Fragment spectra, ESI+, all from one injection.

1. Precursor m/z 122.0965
56.965 [0.048]; 79.018 [0.153]; 88.023 [0.083]; 97.008 [0.040]; 105.070 [1.000] "C8H9+ (NH3 lost)"; 106.073 [0.038]; 122.096 [0.107] "C8H12N+ precursor"
Call: Composition C8H12N+; not identified further. Likely class: Benzene and substituted derivatives. Confidence 1.00. It comes off at 0.8 min.

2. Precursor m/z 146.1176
60.045 [0.060] "C2H6NO+ (C5H10O lost)"; 60.081 [0.042] "C3H10N+ (C4H6O2 lost)"; 69.034 [0.083] "C4H5O+ (C3H11NO lost)"; 69.070 [0.189] "C5H9+ (C2H7NO2 lost)"; 71.049 [0.034]; 83.049 [0.035]; 84.081 [0.035]; 85.065 [0.057] "C5H9O+ (C2H7NO lost)"; 86.097 [0.305] "C5H12N+ (C2H4O2 lost)"; 87.044 [0.094] "C4H7O2+ (C3H9N lost)"; 97.008 [0.043]; 97.028 [0.034]; 100.112 [0.220] "C6H14N+ (CH2O2 lost)"; 104.107 [1.000] "C5H14NO+ (C2H2O lost)"; 118.065 [0.081]; 121.966 [0.065]; 122.019 [0.361]; 123.964 [0.247]; 124.015 [0.100]; 128.049 [0.090]; 128.107 [0.085] "C7H14NO+ (H2O lost)"; 146.118 [0.245] "C7H16NO2+ precursor"
Call: Composition C7H16NO2+; not identified further. Confidence 1.00. It comes off at 0.8 min.

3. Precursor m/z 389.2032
70.065 [0.034]; 72.081 [0.169] "C4H10N+"; 84.045 [0.077] "C4H6NO+"; 86.097 [1.000] "C5H12N+"; 102.055 [0.076] "C4H8NO2+"; 132.102 [0.081] "C6H14NO2+"; 141.066 [0.044] "C6H9N2O2+"; 155.081 [0.031]; 159.076 [0.064] "C6H11N2O3+"; 173.092 [0.092] "C7H13N2O3+"; 187.072 [0.077] "C7H11N2O4+"; 187.108 [0.034]; 189.124 [0.129] "C8H17N2O3+"; 197.128 [0.030]; 201.087 [0.099] "C8H13N2O4+ (C8H16N2O3 lost)"; 201.123 [0.072] "C9H17N2O3+ (C7H12N2O4 lost)"; 203.139 [0.108] "C9H19N2O3+ (C7H10N2O4 lost)"; 212.103 [0.041] "C9H14N3O3+ (C7H15NO4 lost)"; 371.193 [0.046] "C16H27N4O6+ (H2O lost)"
Call: Likely formula C16H28N4O7 ([M+H]+, ion C16H29N4O7+). Confidence 0.94. It comes off at 0.8 min.

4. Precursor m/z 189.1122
61.029 [0.070] "C2H5O2+ (C7H12O2 lost)"; 67.055 [0.129] "C5H7+ (C4H10O4 lost)"; 69.070 [0.105] "C5H9+ (C4H8O4 lost)"; 71.049 [0.055] "C4H7O+ (C5H10O3 lost)"; 72.081 [0.084]; 79.054 [0.153] "C6H7+ (C3H10O4 lost)"; 85.065 [0.733] "C5H9O+ (C4H8O3 lost)"; 91.054 [0.052] "C7H7+ (C2H10O4 lost)"; 93.070 [1.000] "C7H9+ (C2H8O4 lost)"; 95.049 [0.081] "C6H7O+ (C3H10O3 lost)"; 97.028 [0.268] "C5H5O2+ (C4H12O2 lost)"; 97.065 [0.122] "C6H9O+ (C3H8O3 lost)"; 103.039 [0.181] "C4H7O3+ (C5H10O lost)"; 111.080 [0.057] "C7H11O+ (C2H6O3 lost)"; 115.075 [0.048] "C6H11O2+ (C3H6O2 lost)"; 121.065 [0.088] "C8H9O+ (CH8O3 lost)"; 121.966 [0.060]; 127.075 [0.355] "C7H11O2+ (C2H6O2 lost)"; 129.102 [0.052]; 139.075 [0.078] "C8H11O2+ (CH6O2 lost)"; 161.071 [0.063]; 171.091 [0.080]
Call: Composition C9H17O4+; not identified further. Confidence 1.00. It comes off at 0.8 min.

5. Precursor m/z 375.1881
70.065 [0.130] "C4H8N+"; 72.081 [0.303] "C4H10N+"; 84.045 [0.306] "C4H6NO+"; 86.097 [1.000] "C5H12N+"; 87.055 [0.218] "C3H7N2O+"; 88.039 [0.170] "C3H6NO2+"; 102.055 [0.430] "C4H8NO2+"; 132.102 [0.464] "C6H14NO2+"; 133.061 [0.120] "C4H9N2O3+"; 137.060 [0.109] "C8H9O2+"; 157.061 [0.127] "C6H9N2O3+"; 181.061 [0.291] "C8H9N2O3+ (C7H18N2O4 lost)"; 185.056 [0.120] "C7H9N2O4+ (C8H18N2O3 lost)"; 197.129 [0.106] "C10H17N2O2+ (C5H10N2O5 lost)"; 199.072 [0.249] "C8H11N2O4+ (C7H16N2O3 lost)"; 201.123 [0.113] "C9H17N2O3+ (C6H10N2O4 lost)"; 216.098 [0.414] "C8H14N3O4+ (C7H13NO3 lost)"; 226.082 [0.302] "C9H12N3O4+ (C6H15NO3 lost)"; 227.067 [0.125] "C9H11N2O5+ (C6H16N2O2 lost)"; 243.134 [0.121] "C11H19N2O4+ (C4H8N2O3 lost)"; 244.093 [0.427] "C9H14N3O5+ (C6H13NO2 lost)"; 357.177 [0.115] "C15H25N4O6+ (H2O lost)"
Call: Likely formula C15H26N4O7 ([M+H]+, ion C15H27N4O7+). Confidence 0.98. It comes off at 0.9 min.
Chance of each structure for C15H26N4O7 [M+H]+: Asn-Glu-Ile, CCC(C)C(NC(=O)C(CCC(=O)O)NC(=O)C(N)CC(N)=O)C(=O)O 0.09; Asn-Glu-Leu, CC(C)CC(NC(=O)C(CCC(=O)O)NC(=O)C(N)CC(N)=O)C(=O)O 0.06; none of these 0.85

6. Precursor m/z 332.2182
72.081 [0.431] "C4H10N+"; 86.097 [1.000] "C5H12N+"; 120.065 [0.034]; 185.165 [0.457] "C10H21N2O+ (C5H9NO4 lost)"; 186.124 [0.078] "C8H16N3O2+ (C7H14O3 lost)"; 199.180 [0.094] "C11H23N2O+ (C4H7NO4 lost)"; 213.160 [0.154] "C11H21N2O2+ (C4H9NO3 lost)"; 215.139 [0.066] "C10H19N2O3+ (C5H11NO2 lost)"; 314.208 [0.036]
Call: Likely formula C15H29N3O5 ([M+H]+, ion C15H30N3O5+). Confidence 0.99. It comes off at 0.9 min.
Chance of each structure for C15H29N3O5 [M+H]+: Leu-Val-Thr, CC(C)CC(N)C(=O)NC(C(=O)NC(C(=O)O)C(C)O)C(C)C 0.09; Ile-Val-Thr, CCC(C)C(N)C(=O)NC(C(=O)NC(C(=O)O)C(C)O)C(C)C 0.03; none of these 0.88

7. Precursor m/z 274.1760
70.065 [0.061] "C4H8N+"; 72.081 [0.468] "C4H10N+"; 74.060 [0.032]; 84.045 [0.032]; 84.081 [0.032]; 86.097 [0.086] "C5H12N+ (C7H12N2O4 lost)"; 98.060 [0.038]; 118.086 [0.118] "C5H12NO2+ (C7H12N2O2 lost)"; 127.050 [0.047] "C5H7N2O2+ (C7H17NO2 lost)"; 129.102 [1.000] "C6H13N2O+ (C6H11NO3 lost)"; 157.097 [0.245] "C7H13N2O2+ (C5H11NO2 lost)"
Call: Likely formula C12H23N3O4 ([M+H]+, ion C12H24N3O4+). Confidence 0.96. It comes off at 0.9 min.
Chance of each structure for C12H23N3O4 [M+H]+: Gly-Val-Val, CC(C)C(NC(=O)C(NC(=O)CN)C(C)C)C(=O)O 0.45; Val-Gly-Val, CC(C)C(N)C(=O)NCC(=O)NC(C(=O)O)C(C)C 0.05; none of these 0.50

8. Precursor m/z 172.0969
109.065 [0.073] "C7H9O+ (CH5NO2 lost)"; 110.060 [0.119] "C6H8NO+ (C2H6O2 lost)"; 112.076 [0.033]; 122.019 [0.046]; 126.091 [0.060] "C7H12NO+ (CH2O2 lost)"; 136.076 [0.065] "C8H10NO+ (2 H2O lost)"; 137.060 [0.089] "C8H9O2+ (H2O + NH3 lost)"; 148.977 [0.036]; 150.014 [0.075]; 154.086 [1.000] "C8H12NO2+ (H2O lost)"; 155.090 [0.044]; 172.097 [0.248] "C8H14NO3+ precursor"
Call: Composition C8H14NO3+; not identified further. Confidence 1.00. It comes off at 0.9 min.

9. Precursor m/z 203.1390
72.081 [0.727] "C4H10N+ (C5H9NO3 lost)"; 83.049 [0.037]; 86.097 [0.190] "C5H12N+ (C4H7NO3 lost)"; 111.044 [0.062] "C6H7O2+ (C3H12N2O lost)"; 132.102 [1.000] "C6H14NO2+ (C3H5NO lost)"; 143.118 [0.206] "C7H15N2O+ (C2H4O2 lost)"; 158.118 [0.036]; 203.139 [0.054] "C9H19N2O3+ precursor"
Call: Likely formula C9H18N2O3 ([M+H]+, ion C9H19N2O3+). Likely class: Carboxylic acids and derivatives. Confidence 0.95. It comes off at 0.9 min.
Chance of each structure for C9H18N2O3 [M+H]+: COC(=O)C(NC(=O)C(C)N)C(C)C (in silico) 0.15; none of these 0.85

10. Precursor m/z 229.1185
69.070 [0.032]; 70.065 [0.338] "C4H8N+ (C6H9NO4 lost)"; 86.096 [0.698] "C5H12N+ (C5H5NO4 lost)"; 116.071 [1.000] "C5H10NO2+ (C5H7NO2 lost)"
Call: Composition C10H17N2O4+; not identified further. Likely class: Carboxylic acids and derivatives. Confidence 1.00. It comes off at 0.9 min.

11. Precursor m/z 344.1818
70.065 [0.993] "C4H8N+"; 72.081 [0.077] "C4H10N+"; 86.097 [0.472] "C5H12N+"; 116.071 [0.607] "C5H10NO2+"; 155.081 [0.033]; 183.113 [0.064] "C9H15N2O2+ (C6H11NO4 lost)"; 183.149 [0.116] "C10H19N2O+ (C5H7NO5 lost)"; 196.060 [0.034]; 201.123 [0.056] "C9H17N2O3+ (C6H9NO3 lost)"; 211.144 [0.099] "C11H19N2O2+ (C4H7NO4 lost)"; 213.087 [0.030]; 229.119 [0.053] "C10H17N2O4+ (C5H9NO2 lost)"; 231.098 [1.000] "C9H15N2O5+ (C6H11NO lost)"; 232.101 [0.044]; 344.182 [0.146] "C15H26N3O6+ precursor"
Call: Likely formula C15H25N3O6 ([M+H]+, ion C15H26N3O6+). Likely class: Polypeptides. Confidence 0.99. It comes off at 0.9 min.
Chance of each structure for C15H25N3O6 [M+H]+: Ile-Asp-Pro, CCC(C)C(N)C(=O)NC(CC(=O)O)C(=O)N1CCCC1C(=O)O 0.49; Leu-Asp-Pro, CC(C)CC(N)C(=O)NC(CC(=O)O)C(=O)N1CCCC1C(=O)O 0.11; none of these 0.40

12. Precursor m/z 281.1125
86.096 [0.059]; 88.039 [0.388] "C3H6NO2+ (C10H11NO3 lost)"; 91.054 [0.083] "C7H7+ benzyl/tropylium"; 120.081 [1.000] "C8H10N+ phenylalanine immonium"; 130.065 [0.068] "C9H8N+ (C4H9NO5 lost)"; 131.049 [0.072] "C9H7O+ (C4H10N2O4 lost)"; 136.062 [0.208]; 138.066 [0.248]; 149.060 [0.045] "C9H9O2+ (C4H8N2O3 lost)"; 158.060 [0.142]; 162.041 [0.158]; 166.086 [0.763] "C9H12NO2+ (C4H5NO3 lost)"; 167.090 [0.044]; 172.076 [0.060] "C11H10NO+ (C2H7NO4 lost)"; 175.087 [0.309] "C10H11N2O+ (C3H6O4 lost)"; 200.071 [0.364] "C12H10NO2+ (CH7NO3 lost)"; 217.098 [0.101] "C12H13N2O2+ (CH2O2 + H2O lost)"; 221.092 [0.171] "C11H13N2O3+ (C2H4O2 lost)"; 235.108 [0.253] "C12H15N2O3+ (CH2O2 lost)"; 246.076 [0.207] "C13H12NO4+ (H2O + NH3 lost)"; 263.103 [0.053] "C13H15N2O4+ (H2O lost)"; 281.112 [0.087] "C13H17N2O5+ precursor"
Call: [M+H]+, C13H16N2O5, NC(CC(=O)O)C(=O)NC(Cc1ccccc1)C(=O)O, Asp-Phe [level 2] Isomers are not excluded. (Carboxylic acids and derivatives). It comes off at 1.0 min.

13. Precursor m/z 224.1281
60.045 [0.138] "C2H6NO+ (C10H12O2 lost)"; 84.081 [0.021] "C5H10N+ (C7H8O3 lost)"; 86.096 [0.025] "C5H12N+ (C7H6O3 lost)"; 95.085 [0.030] "C7H11+ (C5H7NO3 lost)"; 120.081 [0.231] "C8H10N+ (C4H8O3 lost)"; 121.065 [0.297] "C8H9O+ (C4H9NO2 lost)"; 121.084 [0.042]; 123.080 [0.026] "C8H11O+ (C4H7NO2 lost)"; 129.102 [0.026]; 137.060 [0.019] "C8H9O2+ (C4H9NO lost)"; 147.081 [0.017] "C10H11O+ (C2H7NO2 lost)"; 150.091 [0.024] "C9H12NO+ (C3H6O2 lost)"; 159.081 [0.032] "C11H11O+ (CH7NO2 lost)"; 161.096 [0.017] "C11H13O+ (CH5NO2 lost)"; 166.086 [0.129] "C9H12NO2+ (C3H6O lost)"; 167.090 [0.028]; 177.103 [0.039]; 178.085 [0.020] "C10H12NO2+ (C2H6O lost)"; 188.107 [0.055] "C12H14NO+ (2 H2O lost)"; 206.081 [0.022]; 206.118 [0.106] "C12H16NO2+ (H2O lost)"; 224.128 [1.000] "C12H18NO3+ precursor"
Call: Composition C12H18NO3+; not identified further. Confidence 0.99. It comes off at 1.0 min.

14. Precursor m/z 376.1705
70.065 [0.155] "C4H8N+"; 84.044 [0.425] "C4H6NO+"; 86.096 [1.000] "C5H12N+"; 87.055 [0.146] "C3H7N2O+"; 88.039 [0.255] "C3H6NO2+"; 102.055 [0.541] "C4H8NO2+"; 132.102 [0.639] "C6H14NO2+"; 137.060 [0.141] "C8H9O2+"; 157.061 [0.135] "C6H9N2O3+"; 172.097 [0.139] "C8H14NO3+"; 181.061 [0.659] "C8H9N2O3+ (C7H17NO5 lost)"; 188.071 [0.352] "C11H10NO2+ (C4H16N2O6 lost)"; 197.128 [0.117] "C10H17N2O2+ (C5H9NO6 lost)"; 199.071 [0.339] "C8H11N2O4+ (C7H15NO4 lost)"; 205.097 [0.094] "C11H13N2O2+ (C4H13NO6 lost)"; 216.098 [0.196] "C8H14N3O4+ (C7H12O4 lost)"; 217.082 [0.950] "C8H13N2O5+ (C7H13NO3 lost)"; 226.082 [0.130] "C9H12N3O4+ (C6H14O4 lost)"; 227.067 [0.129] "C9H11N2O5+ (C6H15NO3 lost)"; 243.134 [0.144] "C11H19N2O4+ (C4H7NO4 lost)"; 244.093 [0.147] "C9H14N3O5+ (C6H12O3 lost)"; 245.076 [0.500] "C9H13N2O6+ (C6H13NO2 lost)"
Call: Likely formula C15H25N3O8 ([M+H]+, ion C15H26N3O8+). Likely class: Polypeptides. Confidence 0.97. It comes off at 1.0 min.
Chance of each structure for C15H25N3O8 [M+H]+: Asp-Glu-Leu, CC(C)CC(NC(=O)C(CCC(=O)O)NC(=O)C(N)CC(=O)O)C(=O)O 0.10; Asp-Glu-Ile, CCC(C)C(NC(=O)C(CCC(=O)O)NC(=O)C(N)CC(=O)O)C(=O)O 0.07; Glu-Asp-Ile, CCC(C)C(NC(=O)C(CC(=O)O)NC(=O)C(N)CCC(=O)O)C(=O)O 0.04; none of these 0.79

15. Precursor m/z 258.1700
58.066 [0.835] "C3H8N+"; 67.055 [0.034] "C5H7+ (C8H17NO4 lost)"; 69.070 [0.048] "C5H9+ (C8H15NO4 lost)"; 70.065 [0.123] "C4H8N+ (C9H16O4 lost)"; 72.081 [0.137] "C4H10N+ (C9H14O4 lost)"; 81.070 [0.104] "C6H9+ (C7H15NO4 lost)"; 84.044 [0.048] "C4H6NO+ (C9H18O3 lost)"; 84.081 [0.120] "C5H10N+ (C8H14O4 lost)"; 86.096 [0.230] "C5H12N+ (C8H12O4 lost)"; 89.060 [0.044] "C4H9O2+ (C9H15NO2 lost)"; 95.086 [0.035] "C7H11+ (C6H13NO4 lost)"; 110.071 [0.036]; 116.071 [0.034] "C5H10NO2+ (C8H14O2 lost)"; 123.117 [0.309] "C9H15+ (C4H9NO4 lost)"; 128.071 [0.063] "C6H10NO2+ (C7H14O2 lost)"; 129.102 [0.049]; 140.143 [0.052] "C9H18N+ (C4H6O4 lost)"; 177.091 [0.040] "C11H13O2+ (C2H11NO2 lost)"; 212.092 [0.048]; 223.097 [0.035]; 240.156 [0.047]; 258.170 [1.000] "C13H24NO4+ precursor"
Call: Likely formula C13H23NO4 ([M+H]+, ion C13H24NO4+). Confidence 0.95. It comes off at 1.0 min.
Chance of each structure for C13H23NO4 [M+H]+: 4-oxo-4-(2,2,6,6-tetramethylpiperidin-4-yl)oxybutanoic acid, CC1(C)CC(OC(=O)CCC(=O)O)CC(C)(C)N1 0.49; 4-oxo-4-(1,5,6,6-tetramethylpiperidin-2-yl)oxybutanoic acid, CC1CCC(OC(=O)CCC(=O)O)N(C)C1(C)C 0.04; COC(=O)CC(=O)OC1CC(C)(C)NC(C)(C)C1 0.04; 4-oxo-4-(2,2,3,3-tetramethylpiperidin-1-yl)oxybutanoic acid, CC1(C)CCCN(OC(=O)CCC(=O)O)C1(C)C 0.04; none of these 0.39

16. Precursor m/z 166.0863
69.034 [0.044] "C4H5O+ (C5H7NO lost)"; 74.024 [0.048] "C2H4NO2+ (C7H8 lost)"; 84.960 [0.462]; 93.070 [0.035]; 102.970 [0.114]; 103.054 [0.037]; 107.049 [0.048] "C7H7O+ (C2H5NO lost)"; 120.081 [1.000] "C8H10N+ (CH2O2 lost)"; 120.981 [0.052]; 121.065 [0.048] "C8H9O+ (CH3NO lost)"; 121.084 [0.042]; 125.060 [0.031]; 131.049 [0.034]; 137.060 [0.041] "C8H9O2+ (CH3N lost)"; 138.091 [0.099] "C8H12NO+ (CO lost)"; 148.076 [0.048] "C9H10NO+ (H2O lost)"; 149.060 [0.046] "C9H9O2+ (NH3 lost)"; 166.086 [0.217] "C9H12NO2+ precursor"
Call: Composition C9H12NO2+; not identified further. May be an in-source fragment. Confidence 1.00. It comes off at 1.0 min.

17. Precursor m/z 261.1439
84.045 [0.313] "C4H6NO+ (C7H15NO4 lost)"; 86.096 [1.000] "C5H12N+ (C6H9NO5 lost)"; 130.050 [0.121] "C5H8NO3+ (C6H13NO2 lost)"; 132.102 [0.596] "C6H14NO2+ (C5H7NO3 lost)"; 198.112 [0.142] "C10H16NO3+ (CH5NO2 lost)"; 244.118 [0.106] "C11H18NO5+ (NH3 lost)"; 261.144 [0.080] "C11H21N2O5+ precursor"
Call: [M+H]+, C11H20N2O5, CC(C)CC(NC(=O)CCC(N)C(=O)O)C(=O)O, gamma-Glutamylleucine [level 2] Regioisomers cannot be ruled out by MS2. Compound class: Organic acids and derivatives / Carboxylic acids and derivatives. It comes off at 1.0 min.

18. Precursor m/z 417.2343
70.065 [0.386] "C4H8N+"; 72.081 [1.000] "C4H10N+"; 84.081 [0.065] "C5H10N+"; 86.097 [0.773] "C5H12N+"; 102.055 [0.113] "C4H8NO2+"; 110.071 [0.141] "C5H8N3+"; 114.092 [0.069] "C6H12NO+"; 116.071 [0.264] "C5H10NO2+"; 129.102 [0.145] "C6H13N2O+"; 133.061 [0.137] "C4H9N2O3+"; 143.118 [0.063] "C7H15N2O+"; 157.134 [0.084] "C8H17N2O+"; 183.113 [0.076] "C9H15N2O2+"; 185.128 [0.085] "C9H17N2O2+"; 185.165 [0.090] "C10H21N2O+"; 188.071 [0.143] "C11H10NO2+"; 189.123 [0.267] "C8H17N2O3+"; 201.123 [0.341] "C9H17N2O3+"; 203.103 [0.116] "C8H15N2O4+"; 229.118 [0.452] "C10H17N2O4+ (C8H16N2O3 lost)"; 229.154 [0.200] "C11H21N2O3+ (C7H12N2O4 lost)"; 246.145 [0.063] "C10H20N3O4+ (C8H13NO3 lost)"
Call: Likely formula C18H32N4O7 ([M+H]+, ion C18H33N4O7+). Likely class: Polypeptides. Confidence 0.95. It comes off at 1.0 min.

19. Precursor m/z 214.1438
69.070 [0.101] "C5H9+ (C6H11NO3 lost)"; 70.065 [0.205] "C4H8N+ (C7H12O3 lost)"; 72.081 [0.169] "C4H10N+ (C7H10O3 lost)"; 82.065 [0.143] "C5H8N+ (C6H12O3 lost)"; 84.045 [0.250] "C4H6NO+ (C7H14O2 lost)"; 84.960 [0.111]; 86.097 [0.172] "C5H12N+ (C6H8O3 lost)"; 100.076 [0.349] "C5H10NO+ (C6H10O2 lost)"; 102.055 [0.354] "C4H8NO2+ (C7H12O lost)"; 114.091 [0.353] "C6H12NO+ (C5H8O2 lost)"; 116.071 [0.112] "C5H10NO2+ (C6H10O lost)"; 128.071 [1.000] "C6H10NO2+ (C5H10O lost)"; 147.060 [0.106]; 151.075 [0.160] "C9H11O2+ (C2H9NO lost)"; 163.054 [0.159]; 167.071 [0.087]; 168.102 [0.158] "C9H14NO2+ (C2H6O lost)"; 170.026 [0.089]; 188.037 [0.085]; 192.081 [0.290]; 196.097 [0.113]; 214.142 [0.180] "C11H20NO3+ precursor"
Call: Composition C11H20NO3+; not identified further. Confidence 0.99. It comes off at 1.1 min.

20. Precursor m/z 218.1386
56.050 [0.093] "C3H6N+ (C7H14O4 lost)"; 58.066 [0.105] "C3H8N+ (C7H12O4 lost)"; 70.065 [0.092] "C4H8N+ (C6H12O4 lost)"; 72.081 [0.175] "C4H10N+ (C6H10O4 lost)"; 86.097 [0.083] "C5H12N+ (C5H8O4 lost)"; 95.086 [0.174] "C7H11+ (C3H9NO4 lost)"; 102.055 [0.117] "C4H8NO2+ (C6H12O2 lost)"; 123.080 [0.124] "C8H11O+ (C2H9NO3 lost)"; 126.091 [0.105] "C7H12NO+ (C3H8O3 lost)"; 137.096 [0.095] "C9H13O+ (CH7NO3 lost)"; 140.107 [0.336] "C8H14NO+ (C2H6O3 lost)"; 144.102 [0.082] "C7H14NO2+ (C3H6O2 lost)"; 146.060 [0.187]; 156.102 [0.098] "C8H14NO2+ (C2H6O2 lost)"; 158.060 [0.131]; 158.118 [1.000] "C8H16NO2+ (C2H4O2 lost)"; 172.097 [0.168] "C8H14NO3+ (C2H6O lost)"; 172.953 [0.216]; 195.000 [0.181]; 200.128 [0.164] "C10H18NO3+ (H2O lost)"; 204.033 [0.153]; 218.139 [0.339] "C10H20NO4+ precursor"
Call: Composition C10H20NO4+; not identified further. Confidence 0.99. It comes off at 1.1 min.

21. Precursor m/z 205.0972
118.065 [0.083] "C8H8N+ (C3H5NO2 lost)"; 132.081 [0.048] "C9H10N+ (C2H3NO2 lost)"; 144.081 [0.129] "C10H10N+ (CH3NO2 lost)"; 146.060 [0.772] "C9H8NO+ (C2H5NO lost)"; 147.064 [0.034]; 159.092 [0.082] "C10H11N2+ (CH2O2 lost)"; 170.060 [0.042] "C11H8NO+ (H2O + NH3 lost)"; 188.071 [1.000] "C11H10NO2+ (NH3 lost)"; 189.074 [0.056]
Call: [M+H]+, C11H12N2O2, C(=O)(O)C(N)Cc1c[nH]c2ccccc12, Tryptophan [level 2] The spectrum does not separate it from O=C(O)CNCc1c[nH]c2ccccc12. (Organoheterocyclic compounds > Indoles and derivatives). It comes off at 1.1 min.

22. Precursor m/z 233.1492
56.050 [0.114] "C3H6N+ (C7H15NO4 lost)"; 58.066 [0.068] "C3H8N+ (C7H13NO4 lost)"; 70.065 [0.106] "C4H8N+ (C6H13NO4 lost)"; 72.081 [0.473] "C4H10N+ (C6H11NO4 lost)"; 74.060 [0.688] "C3H8NO+ (C7H13NO3 lost)"; 84.045 [0.093] "C4H6NO+ (C6H15NO3 lost)"; 84.960 [0.061]; 86.097 [0.221] "C5H12N+ (C5H9NO4 lost)"; 87.100 [0.080]; 102.055 [0.091] "C4H8NO2+ (C6H13NO2 lost)"; 132.102 [1.000] "C6H14NO2+ (C4H7NO2 lost)"; 133.101 [0.114]; 150.077 [0.187]; 151.112 [0.077]; 155.118 [0.057] "C8H15N2O+ (C2H6O3 lost)"; 161.096 [0.067]; 173.129 [0.277] "C8H17N2O2+ (C2H4O2 lost)"; 178.009 [0.052]; 179.107 [0.199]; 209.006 [0.054]; 215.082 [0.050]; 233.153 [0.135]
Call: Likely formula C10H20N2O4 ([M+H]+, ion C10H21N2O4+). Likely class: Carboxylic acids and derivatives. Confidence 0.95. It comes off at 1.1 min.
Chance of each structure for C10H20N2O4 [M+H]+: COC(=O)C(NC(=O)C(N)C(C)O)C(C)C (in silico) 0.23; none of these 0.77

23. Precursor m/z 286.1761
70.065 [0.914] "C4H8N+"; 72.081 [0.132] "C4H10N+"; 84.045 [0.092] "C4H6NO+"; 84.081 [0.036]; 86.097 [0.206] "C5H12N+"; 110.071 [0.058] "C5H8N3+ (C8H16O4 lost)"; 116.071 [0.051] "C5H10NO2+ (C8H14N2O2 lost)"; 127.087 [1.000] "C6H11N2O+ (C7H13NO3 lost)"; 128.071 [0.052] "C6H10NO2+ (C7H14N2O2 lost)"; 141.065 [0.030]; 155.082 [0.610] "C7H11N2O2+ (C6H13NO2 lost)"; 156.076 [0.051]; 163.054 [0.037]; 222.125 [0.041]; 229.155 [0.213] "C11H21N2O3+ (C2H3NO lost)"; 240.136 [0.058]; 286.174 [0.091] "C13H24N3O4+ precursor"
Call: Likely formula C13H23N3O4 ([M+H]+, ion C13H24N3O4+). Confidence 0.97. It comes off at 1.2 min.
Chance of each structure for C13H23N3O4 [M+H]+: Gly-Pro-Ile, CCC(C)C(NC(=O)C1CCCN1C(=O)CN)C(=O)O 0.15; Gly-Pro-Leu, CC(C)CC(NC(=O)C1CCCN1C(=O)CN)C(=O)O 0.10; none of these 0.75

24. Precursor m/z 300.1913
70.065 [1.000] "C4H8N+"; 72.081 [0.082] "C4H10N+"; 84.045 [0.036] "C4H6NO+"; 86.097 [0.190] "C5H12N+"; 89.060 [0.031]; 110.072 [0.035]; 116.071 [0.078] "C5H10NO2+ (C9H16N2O2 lost)"; 132.102 [0.040] "C6H14NO2+ (C8H12N2O2 lost)"; 141.102 [0.408] "C7H13N2O+ (C7H13NO3 lost)"; 169.097 [0.296] "C8H13N2O2+ (C6H13NO2 lost)"; 183.150 [0.033] "C10H19N2O+ (C4H7NO3 lost)"; 207.045 [0.096]; 229.155 [0.745] "C11H21N2O3+ (C3H5NO lost)"; 230.158 [0.040]; 243.080 [0.030]; 245.023 [0.046]; 300.191 [0.125] "C14H26N3O4+ precursor"
Call: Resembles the [M+H]+ spectrum of diprotin A (CCC(C)C(N)C(=O)N1CCCC1C(=O)NC(C(=O)O)C(C)CC, m/z 342.2387); the precursor differs by -C3H6. (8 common, 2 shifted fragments) Ion C14H26N3O4+, neutral C14H25N3O4. The formula is firmer than the structure. It comes off at 1.2 min.

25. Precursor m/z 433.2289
70.065 [0.176] "C4H8N+"; 72.081 [1.000] "C4H10N+"; 86.096 [0.969] "C5H12N+"; 102.055 [0.172] "C4H8NO2+"; 110.072 [0.091] "C5H8N3+"; 127.050 [0.096] "C5H7N2O2+"; 132.102 [0.100] "C6H14NO2+"; 159.077 [0.090] "C6H11N2O3+"; 173.056 [0.121] "C6H9N2O4+"; 183.113 [0.084] "C9H15N2O2+"; 187.108 [0.227] "C8H15N2O3+"; 201.034 [0.118]; 201.123 [0.224] "C9H17N2O3+"; 205.118 [0.186] "C8H17N2O4+"; 215.103 [0.091] "C9H15N2O4+"; 217.082 [0.127] "C8H13N2O5+"; 229.119 [0.271] "C10H17N2O4+"; 241.101 [0.116]; 243.134 [0.103] "C11H19N2O4+ (C7H14N2O4 lost)"; 257.096 [0.219]; 275.107 [0.114]; 303.101 [0.110]
Call: Likely formula C18H32N4O8 ([M+H]+, ion C18H33N4O8+). Likely class: Polypeptides. Confidence 0.94. It comes off at 1.2 min.
Chance of each structure for C18H32N4O8 [M+H]+: Asp-Leu-Val-Ser, CC(C)CC(NC(=O)C(N)CC(=O)O)C(=O)NC(C(=O)NC(CO)C(=O)O)C(C)C 0.08; CC(C)CC(NC(=O)C(CC(=O)O)NC(=O)C(N)C(C)C)C(=O)NC(CO)C(=O)O (in silico) 0.03; none of these 0.89

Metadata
Source given for the study: environmental samples
Instrument: Q Exactive
Preparation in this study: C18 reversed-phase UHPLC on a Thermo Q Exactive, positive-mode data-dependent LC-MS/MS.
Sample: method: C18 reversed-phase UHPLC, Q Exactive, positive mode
Data set: EMP 500 Metabolomics
Tags: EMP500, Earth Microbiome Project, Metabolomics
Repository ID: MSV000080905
